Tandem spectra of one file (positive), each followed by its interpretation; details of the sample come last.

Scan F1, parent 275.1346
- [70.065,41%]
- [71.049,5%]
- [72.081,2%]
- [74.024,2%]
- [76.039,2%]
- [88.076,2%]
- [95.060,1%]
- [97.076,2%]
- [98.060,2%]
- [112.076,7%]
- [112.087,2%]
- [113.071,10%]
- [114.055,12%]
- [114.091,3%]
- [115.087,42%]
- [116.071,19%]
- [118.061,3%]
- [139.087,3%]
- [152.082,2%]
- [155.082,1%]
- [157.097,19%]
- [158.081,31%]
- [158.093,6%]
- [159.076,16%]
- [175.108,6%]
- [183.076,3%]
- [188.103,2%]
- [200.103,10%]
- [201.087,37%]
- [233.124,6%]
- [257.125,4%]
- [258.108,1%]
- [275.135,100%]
Ion C10H19N4O5+, likely [M+H]+ of C10H18N4O5; structure open. (p = 0.98). Eluted at 1.8 min.
Peak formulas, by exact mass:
- m/z 70.065 C4H8N+
- m/z 71.049 C4H7O+
- m/z 72.081 C4H10N+
- m/z 74.024 C2H4NO2+
- m/z 76.039 C2H6NO2+
- m/z 88.076 C4H10NO+
- m/z 97.076 C5H9N2+
- m/z 112.076 C6H10NO+
- m/z 112.087 C5H10N3+
- m/z 113.071 C5H9N2O+
- m/z 114.055 C5H8NO2+
- m/z 114.091 C6H12NO+
- m/z 115.087 C5H11N2O+
- m/z 116.071 C5H10NO2+
- m/z 118.061 C3H8N3O2+
- m/z 139.087 C7H11N2O+
- m/z 152.082 C7H10N3O+
- m/z 157.097 C7H13N2O2+
- m/z 158.081 C7H12NO3+
- m/z 158.093 C6H12N3O2+
- m/z 159.076 C6H11N2O3+
- m/z 175.108 C7H15N2O3+
- m/z 183.076 C8H11N2O3+ (loss of C2H8N2O2)
- m/z 188.103 C7H14N3O3+ (loss of C3H5NO2)
- m/z 200.103 C8H14N3O3+ (loss of C2H5NO2)
- m/z 201.087 C8H13N2O4+ (loss of C2H6N2O)
- m/z 233.124 C8H17N4O4+ (loss of C2H2O)
- m/z 257.125 C10H17N4O4+ (loss of H2O)
- m/z 275.135 precursor

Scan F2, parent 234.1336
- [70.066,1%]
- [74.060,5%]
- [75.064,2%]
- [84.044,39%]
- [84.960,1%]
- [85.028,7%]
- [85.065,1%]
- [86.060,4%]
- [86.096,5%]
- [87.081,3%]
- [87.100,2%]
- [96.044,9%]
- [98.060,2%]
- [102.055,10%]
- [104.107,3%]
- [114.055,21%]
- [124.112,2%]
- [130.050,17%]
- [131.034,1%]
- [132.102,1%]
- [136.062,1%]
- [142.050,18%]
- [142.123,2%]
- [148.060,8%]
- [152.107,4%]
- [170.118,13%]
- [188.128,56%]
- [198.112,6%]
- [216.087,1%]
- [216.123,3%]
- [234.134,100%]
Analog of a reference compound (CC(CO)NC(CCC(=O)O)C(=O)O); mass difference +28.0313, +C2H4. (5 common, 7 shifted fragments) So [M+H]+ of C10H19NO5. Treat the relationship as a lead only. Eluted at 1.8 min.
Peak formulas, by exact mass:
- m/z 84.044 C4H6NO+
- m/z 86.096 C5H12N+
- m/z 102.055 C4H8NO2+
- m/z 114.055 C5H8NO2+
- m/z 124.112 C8H14N+
- m/z 130.050 C5H8NO3+
- m/z 148.060 C5H10NO4+ (loss of C5H10O)
- m/z 152.107 C9H14NO+ (loss of CH6O4)
- m/z 170.118 C9H16NO2+ (loss of CH2O2 + H2O)
- m/z 188.128 C9H18NO3+ (loss of CH2O2)
- m/z 198.112 C10H16NO3+ (loss of 2 H2O)
- m/z 216.123 C10H18NO4+ (loss of H2O)
- m/z 234.134 precursor

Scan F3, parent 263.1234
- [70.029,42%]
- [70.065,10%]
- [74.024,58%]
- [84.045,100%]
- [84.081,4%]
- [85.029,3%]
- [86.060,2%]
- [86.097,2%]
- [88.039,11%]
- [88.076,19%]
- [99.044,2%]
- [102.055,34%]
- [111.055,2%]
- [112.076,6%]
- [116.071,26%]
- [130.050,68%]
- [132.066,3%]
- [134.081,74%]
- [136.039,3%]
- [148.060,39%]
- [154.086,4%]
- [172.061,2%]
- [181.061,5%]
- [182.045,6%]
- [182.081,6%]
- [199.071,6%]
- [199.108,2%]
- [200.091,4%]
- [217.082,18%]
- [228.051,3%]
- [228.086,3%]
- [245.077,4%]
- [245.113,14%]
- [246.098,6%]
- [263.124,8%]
Ion C10H19N2O6+, likely [M+H]+ of C10H18N2O6; structure open. Class: Carboxylic acids and derivatives. (p = 0.97). Eluted at 1.8 min.
Ranked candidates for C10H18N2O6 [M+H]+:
- CC(O)CC(NC(=O)CCC(N)C(=O)O)C(=O)O (in silico), p=0.18
- other, p=0.82
Peak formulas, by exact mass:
- m/z 70.029 C3H4NO+
- m/z 70.065 C4H8N+
- m/z 74.024 C2H4NO2+
- m/z 84.045 C4H6NO+
- m/z 88.039 C3H6NO2+
- m/z 88.076 C4H10NO+
- m/z 102.055 C4H8NO2+
- m/z 112.076 C6H10NO+
- m/z 116.071 C5H10NO2+
- m/z 130.050 C5H8NO3+
- m/z 134.081 C5H12NO3+
- m/z 148.060 C5H10NO4+
- m/z 181.061 C8H9N2O3+ (loss of C2H10O3)
- m/z 182.045 C8H8NO4+ (loss of C2H11NO2)
- m/z 182.081 C9H12NO3+ (loss of CH7NO3)
- m/z 199.071 C8H11N2O4+ (loss of C2H8O2)
- m/z 217.082 C8H13N2O5+ (loss of C2H6O)
- m/z 245.113 C10H17N2O5+ (loss of H2O)
- m/z 246.098 C10H16NO6+ (loss of NH3)
- m/z 263.124 precursor

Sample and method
Species: Penicillium
Mass spectrometer: Q Exactive
Sample metadata: time: 1 month; method: Scherzo column, positive ESI, Q Exactive; material: fungal Mycelia; extract: methanol-water (1:1)
Title: Tomato Endophyte Positive Mode
